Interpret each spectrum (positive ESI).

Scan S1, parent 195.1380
strong (>30%): 93.070 [C7H9+] 91.054 [C7H7+] 81.070 [C6H9+] 79.054 [C6H7+] 67.054 [C5H7+] 55.055 [C4H7+]
medium (5-30%): 163.039 149.132 [C11H17+] 131.085 [C10H11+] 117.070 [C9H9+] 107.085 [C8H11+] 105.069 [C8H9+] 97.064 [C6H9O+] 95.085 [C7H11+] 83.049 [C5H7O+] 81.033 [C5H5O+] 69.070 [C5H9+] 57.034 [C3H5O+]
Annotation: The ion is C12H19O2+. (p = 1.00). Energy setting: 27.5.

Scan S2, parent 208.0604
strong (>30%): 180.065 [C9H10NO3+] 168.029 [C7H6NO4+] 167.022 165.042 [C8H7NO3+•] 163.039 [C9H7O3+] 162.055 [C9H8NO2+] 149.012 137.047 [C7H7NO2+•] 56.965
medium (5-30%): 208.060 [C10H10NO4+ precursor] 193.037 [C9H7NO4+•] 183.052 [C8H9NO4+•] 178.050 [C9H8NO3+] 145.028 [C9H5O2+] 136.039 [C7H6NO2+] 135.044 [C8H7O2+] 135.031 [C7H5NO2+•] 110.036 [C6H6O2+•]
Annotation: Likely formula C10H9NO4 ([M+H]+, ion C10H10NO4+). (p = 0.82). Energy setting: 27.5.

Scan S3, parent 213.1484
strong (>30%): 93.070 [C7H9+] 81.070 [C6H9+] 79.054 [C6H7+] 67.054 [C5H7+]
medium (5-30%): 159.117 [C12H15+] 149.132 [C11H17+] 133.101 [C10H13+] 121.101 [C9H13+] 107.085 [C8H11+] 97.064 [C6H9O+] 95.085 [C7H11+] 91.054 [C7H7+] 88.075 83.085 [C6H11+] 83.049 [C5H7O+] 69.070 [C5H9+] 57.034 [C3H5O+] 55.054 [C4H7+]
Annotation: The ion is C12H21O3+. (p = 1.00). Energy setting: 27.5.

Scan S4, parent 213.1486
strong (>30%): 107.085 [C8H11+] 93.070 [C7H9+] 81.070 [C6H9+] 79.054 [C6H7+] 69.070 [C5H9+] 67.054 [C5H7+]
medium (5-30%): 149.133 [C11H17+] 131.085 [C10H11+] 121.101 [C9H13+] 117.070 [C9H9+] 97.065 [C6H9O+] 95.085 [C7H11+] 91.054 [C7H7+] 88.076 83.085 [C6H11+] 83.049 [C5H7O+] 57.034 [C3H5O+] 55.055 [C4H7+]
Annotation: The ion is C12H21O3+. (p = 1.00). Energy setting: 27.5.

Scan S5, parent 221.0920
strong (>30%): 175.086 [C10H11N2O+] 158.060 [C10H8NO+] 157.076 [C10H9N2+] 132.044 [C8H6NO+] 130.065 [C9H8N+] 90.055 [C3H8NO2+]
medium (5-30%): 221.092 [C11H13N2O3+ precursor] 203.111 134.996 125.079 119.019 116.986 98.975 98.024 [C4H4NO2+] 94.065 [C6H8N+] 91.058 85.065 [C5H9O+] 72.044 [C3H6NO+]
Annotation: Likely formula C11H12N2O3 ([M+H]+, ion C11H13N2O3+). (p = 0.94). Energy setting: 27.5.
Possible structures for C11H12N2O3 [M+H]+ (probability): Oxindolylalanine, NC(CC1C(=O)Nc2ccccc21)C(=O)O (48%); O=C(O)C1CC2c3ccccc3NOC2N1 (8%); O=C(O)C1CC2(O)c3ccccc3NC2N1 (3%); something else (41%)

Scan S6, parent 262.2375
strong (>30%): 262.237 [C14H32NO3+ precursor] 200.201 [C12H26NO+] 88.075 [C4H10NO+] 70.065 [C4H8N+]
medium (5-30%): 102.091 [C5H12NO+] 71.086 [C5H11+] 58.065 [C3H8N+] 57.070 [C4H9+]
weak (<5%): 244.227 [C14H30NO2+] 233.968 156.174 150.113 107.067 72.081 66.891
Annotation: The ion is C14H32NO3+. Class: Organonitrogen compounds. (p = 1.00). Energy setting: 27.5.

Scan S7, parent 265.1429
strong (>30%): 265.142 [C15H21O4+ precursor] 175.075 [C11H11O2+] 147.080 [C10H11O+] 135.080 [C9H11O+] 131.085 [C10H11+] 121.065 [C8H9O+] 119.085 [C9H11+] 105.070 [C8H9+] 95.049 [C6H7O+] 93.070 [C7H9+] 91.054 [C7H7+] 69.034 [C4H5O+]
medium (5-30%): 177.054 [C10H9O3+] 159.117 [C12H15+] 145.101 [C11H13+] 145.029 [C9H5O2+] 79.054 [C6H7+] 67.054 [C5H7+]
Annotation: The ion is C15H21O4+. (p = 1.00). Energy setting: 27.5.

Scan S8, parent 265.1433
strong (>30%): 265.142 [C15H21O4+ precursor] 177.054 [C10H9O3+] 175.075 [C11H11O2+] 159.080 [C11H11O+] 147.080 [C10H11O+] 145.028 [C9H5O2+] 135.080 [C9H11O+] 131.085 [C10H11+] 121.065 [C8H9O+] 119.085 [C9H11+] 105.070 [C8H9+] 95.049 [C6H7O+] 93.070 [C7H9+] 91.054 [C7H7+] 72.081 69.033 [C4H5O+] 67.054 [C5H7+] 55.054 [C4H7+]
Annotation: The ion is C15H21O4+. (p = 1.00). Energy setting: 27.5.

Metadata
Study organism: Zea mays
Acquired on: Q Exactive
Data set: Reference metabolome of Zea mays, several tissues, redundant spectra removed
